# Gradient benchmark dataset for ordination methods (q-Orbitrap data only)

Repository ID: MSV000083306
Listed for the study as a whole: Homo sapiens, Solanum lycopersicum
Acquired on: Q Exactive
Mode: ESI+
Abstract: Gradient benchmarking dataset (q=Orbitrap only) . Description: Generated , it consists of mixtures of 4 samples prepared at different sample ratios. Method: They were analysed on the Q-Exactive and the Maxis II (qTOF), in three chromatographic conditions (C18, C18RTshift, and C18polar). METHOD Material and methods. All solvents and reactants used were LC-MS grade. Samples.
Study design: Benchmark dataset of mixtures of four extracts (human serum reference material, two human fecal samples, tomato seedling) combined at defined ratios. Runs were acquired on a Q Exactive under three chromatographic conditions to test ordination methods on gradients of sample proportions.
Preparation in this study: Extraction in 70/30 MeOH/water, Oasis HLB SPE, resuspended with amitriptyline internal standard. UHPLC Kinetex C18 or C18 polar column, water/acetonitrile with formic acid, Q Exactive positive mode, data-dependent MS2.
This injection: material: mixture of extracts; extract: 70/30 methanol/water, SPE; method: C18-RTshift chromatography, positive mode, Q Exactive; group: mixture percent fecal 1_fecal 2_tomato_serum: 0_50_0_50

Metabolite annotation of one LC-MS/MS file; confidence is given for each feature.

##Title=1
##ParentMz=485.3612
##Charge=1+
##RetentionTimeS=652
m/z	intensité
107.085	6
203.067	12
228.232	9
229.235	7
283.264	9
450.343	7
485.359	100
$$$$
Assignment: No confident match or formula.

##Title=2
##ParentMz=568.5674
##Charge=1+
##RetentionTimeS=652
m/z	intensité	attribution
70.066	13
88.076	13
102.091	20
158.912	7
164.921	9
283.262	22
284.295	47	C18H38NO+
311.294	52	C20H39O2+
312.327	18	C20H42NO+
568.566	100	precursor
$$$$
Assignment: The ion is C36H74NO3+. Class: Fatty Acyls. Confidence 0.99.

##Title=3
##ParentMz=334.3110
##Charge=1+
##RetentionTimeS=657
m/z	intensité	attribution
70.065	1	C4H8N+
72.081	14	C4H10N+
81.070	4	C6H9+
83.086	2	C6H11+
95.086	4	C7H11+
98.060	14	C5H8NO+
109.101	2	C8H13+
124.076	3	C7H10NO+
152.106	2	C9H14NO+
334.311	100	precursor
$$$$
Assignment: The ion is C22H40NO+. Class: Pyrrolidines. Confidence 1.00.

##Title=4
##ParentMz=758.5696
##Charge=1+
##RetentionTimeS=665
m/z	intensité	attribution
86.097	17	C5H12N+
125.000	11	C2H6O4P+
184.073	100	C5H15NO4P+
$$$$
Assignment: Level 3: PC 34:2 | C42H80NO8P | [M+H]+.

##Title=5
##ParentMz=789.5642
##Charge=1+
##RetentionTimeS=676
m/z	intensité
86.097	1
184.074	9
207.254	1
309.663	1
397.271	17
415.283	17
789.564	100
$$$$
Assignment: No confident match or formula.

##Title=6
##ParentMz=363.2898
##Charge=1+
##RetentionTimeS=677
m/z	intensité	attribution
81.070	6	C6H9+
95.086	5	C7H11+
109.065	11	C7H9O+
123.081	20	C8H11O+
179.143	100	C12H19O+
331.264	6	C22H35O2+ loss of CH4O
363.290	85	precursor
$$$$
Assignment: The ion is C23H39O3+. Class: Fatty Acyls. Confidence 0.96.

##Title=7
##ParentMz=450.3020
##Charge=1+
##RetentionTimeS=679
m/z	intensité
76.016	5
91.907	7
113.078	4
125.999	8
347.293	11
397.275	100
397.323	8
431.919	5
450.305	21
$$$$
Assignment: No confident match or formula.

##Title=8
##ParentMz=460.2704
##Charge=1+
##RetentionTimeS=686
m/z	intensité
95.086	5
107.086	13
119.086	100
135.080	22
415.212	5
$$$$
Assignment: Unknown.

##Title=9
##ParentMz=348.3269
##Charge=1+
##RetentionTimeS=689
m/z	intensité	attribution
81.070	4	C6H9+
83.086	2	C6H11+
84.081	3	C5H10N+
86.097	19	C5H12N+
93.070	1	C7H9+
95.086	4	C7H11+
109.101	1	C8H13+
112.076	13	C6H10NO+
138.091	3	C8H12NO+
348.327	100	precursor
$$$$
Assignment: The ion is C23H42NO+. Class: Piperidines. Confidence 1.00.

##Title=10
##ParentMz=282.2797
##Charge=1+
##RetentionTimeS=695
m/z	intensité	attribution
71.086	20	C5H11+
81.070	33	C6H9+
83.086	53	C6H11+
95.086	24	C7H11+
97.101	44	C7H13+
111.117	20	C8H15+
135.117	25	C10H15+
247.241	30	C18H31+ loss of H2O + NH3
265.253	39	C18H33O+ loss of NH3
282.279	100	precursor
$$$$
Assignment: The ion is C18H36NO+. Class: Fatty Acyls. Confidence 1.00.

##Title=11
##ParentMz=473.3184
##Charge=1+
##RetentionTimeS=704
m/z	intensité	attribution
173.037	4	C7H10O3P+
249.068	58	C13H14O3P+
305.131	51	C17H22O3P+
361.193	100	C21H30O3P+
417.256	38	C25H38O3P+ loss of C4H8
473.314	9	precursor
$$$$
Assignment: C29H46O3P+; most likely C29H45O3P as [M+H]+. No structure assigned. Class: Benzene and substituted derivatives. Confidence 0.92.
Candidates for C29H45O3P [M+H]+, with the chance of each: CC(C)(C)c1ccc(OP(C)(=O)Oc2ccc(C(C)(C)C)cc2C(C)(C)C)c(C(C)(C)C)c1, p=0.25; bis(2,4-ditert-butylphenyl) methyl phosphite, COP(Oc1ccc(C(C)(C)C)cc1C(C)(C)C)Oc1ccc(C(C)(C)C)cc1C(C)(C)C, p=0.14; Cc1cc(C(C)(C)C)c(OP(O)Oc2ccc(C(C)(C)C)cc2C(C)(C)C)c(C(C)(C)C)c1, p=0.11; other, p=0.50

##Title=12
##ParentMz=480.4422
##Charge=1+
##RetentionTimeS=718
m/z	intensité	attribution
82.065	13	C5H8N+
95.086	5	C7H11+
196.206	21	C13H26N+
208.206	100	C14H26N+
226.217	9	C14H28NO+
462.431	7	C30H56NO2+ loss of H2O
$$$$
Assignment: C30H58NO3+; most likely C30H57NO3 as [M+H]+. No structure assigned. Class: Sphingolipids. Confidence 0.99.

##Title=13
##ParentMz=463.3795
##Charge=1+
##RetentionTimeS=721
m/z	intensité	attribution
71.086	19	C5H11+
85.101	14	C6H13+
95.086	16	C7H11+
127.076	46	C7H11O2+
139.076	100	C8H11O2+
177.091	17	C11H13O2+
347.332	16	C24H43O+
417.373	19	C28H49O2+ loss of CH2O2
445.368	59	C29H49O3+ loss of H2O
463.380	46	precursor
$$$$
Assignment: The ion is C29H51O4+. Confidence 0.99.

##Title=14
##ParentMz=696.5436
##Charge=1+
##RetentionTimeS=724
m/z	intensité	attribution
81.070	5	C6H9+
93.070	6	C7H9+
94.065	8	C6H8N+
95.086	11	C7H11+
133.101	5	C10H13+
262.253	100	C18H32N+
516.477	18	C34H62NO2+
518.494	8	C34H64NO2+
524.505	9	C33H66NO3+
696.540	13	precursor
$$$$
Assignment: C40H74NO8+; most likely C40H73NO8 as [M+H]+. No structure assigned. Class: Sphingolipids. Confidence 0.94.

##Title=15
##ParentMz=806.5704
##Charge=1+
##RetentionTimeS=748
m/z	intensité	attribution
86.097	26	C5H12N+
125.000	13	C2H6O4P+
184.073	100	C5H15NO4P+
$$$$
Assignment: Fragments are those of a phosphatidylcholine. Mass fits PC 38:6, C46H80NO8P, as [M+H]+.

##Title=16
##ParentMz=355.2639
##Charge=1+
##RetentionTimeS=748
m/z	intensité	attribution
81.070	15	C6H9+
107.086	16	C8H11+
145.101	30	C11H13+
149.132	15	C11H17+
159.118	16	C12H15+
227.145	14
245.154	19	C16H21O2+
309.258	34	C23H33+ loss of CH2O2
337.253	32	C24H33O+ loss of H2O
355.263	100	precursor
$$$$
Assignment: The ion is C24H35O2+. Class: Steroids and steroid derivatives. Confidence 1.00.

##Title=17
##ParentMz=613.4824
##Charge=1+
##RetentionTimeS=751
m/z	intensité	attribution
79.055	20	C6H7+
81.070	46	C6H9+
93.070	31	C7H9+
95.086	45	C7H11+
107.086	28	C8H11+
109.101	26	C8H13+
119.085	26	C9H11+
121.101	23
135.117	22	C10H15+
613.483	100	precursor
$$$$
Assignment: C39H65O5+; most likely C39H64O5 as [M+H]+. No structure assigned. Class: Glycerolipids. Confidence 0.92.

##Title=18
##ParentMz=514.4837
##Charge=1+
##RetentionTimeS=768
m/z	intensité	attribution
70.066	7	C4H8N+
81.070	12	C6H9+
83.086	6	C6H11+
95.086	10	C7H11+
212.237	8	C14H30N+
224.238	21	C15H30N+
242.249	20	C15H32NO+
272.259	8	C16H34NO2+
478.464	8	C31H60NO2+ loss of 2 H2O
496.473	100	C31H62NO3+ loss of H2O
$$$$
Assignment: C31H64NO4+; most likely C31H63NO4 as [M+H]+. No structure assigned. Class: Sphingolipids. Confidence 0.98.

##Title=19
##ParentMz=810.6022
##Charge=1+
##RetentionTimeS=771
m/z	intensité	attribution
86.097	23	C5H12N+
125.000	12	C2H6O4P+
184.073	100	C5H15NO4P+
$$$$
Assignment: [M+H]+ of PC 38:4, C46H84NO8P (rule-based lipid annotation).

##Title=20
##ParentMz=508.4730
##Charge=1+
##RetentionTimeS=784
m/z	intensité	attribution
82.065	11	C5H8N+
95.086	4	C7H11+
224.237	19	C15H30N+
236.238	100	C16H30N+
254.248	8	C16H32NO+
478.463	6	C31H60NO2+ loss of CH2O
490.462	8	C32H60NO2+ loss of H2O
$$$$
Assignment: C32H62NO3+; most likely C32H61NO3 as [M+H]+. No structure assigned. Class: Sphingolipids. Confidence 0.99.

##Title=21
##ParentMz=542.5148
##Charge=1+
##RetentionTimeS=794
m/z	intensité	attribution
70.066	10	C4H8N+
81.070	16	C6H9+
83.086	18	C6H11+
95.086	22	C7H11+
97.101	9	C7H13+
252.269	19	C17H34N+
256.264	12	C16H34NO+
270.280	27	C17H36NO+
506.494	19	C33H64NO2+ loss of 2 H2O
524.504	100	C33H66NO3+ loss of H2O
$$$$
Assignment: C33H68NO4+; most likely C33H67NO4 as [M+H]+. No structure assigned. Class: Sphingolipids. Confidence 0.97.

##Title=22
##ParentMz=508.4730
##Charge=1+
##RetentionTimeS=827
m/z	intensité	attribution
82.065	11	C5H8N+
224.237	21	C15H30N+
236.237	100	C16H30N+
254.249	9	C16H32NO+
478.463	4	C31H60NO2+ loss of CH2O
490.460	8
$$$$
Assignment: C32H62NO3+; most likely C32H61NO3 as [M+H]+. No structure assigned. Class: Sphingolipids. Confidence 0.98.

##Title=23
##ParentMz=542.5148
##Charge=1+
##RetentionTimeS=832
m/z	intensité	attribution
81.070	12	C6H9+
83.086	9	C6H11+
95.086	13	C7H11+
97.101	7	C7H13+
240.269	11	C16H34N+
252.269	36	C17H34N+
270.279	30	C17H36NO+
272.259	10	C16H34NO2+
506.493	7	C33H64NO2+ loss of 2 H2O
524.504	100	C33H66NO3+ loss of H2O
$$$$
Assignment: C33H68NO4+; most likely C33H67NO4 as [M+H]+. No structure assigned. Class: Sphingolipids. Confidence 0.96.
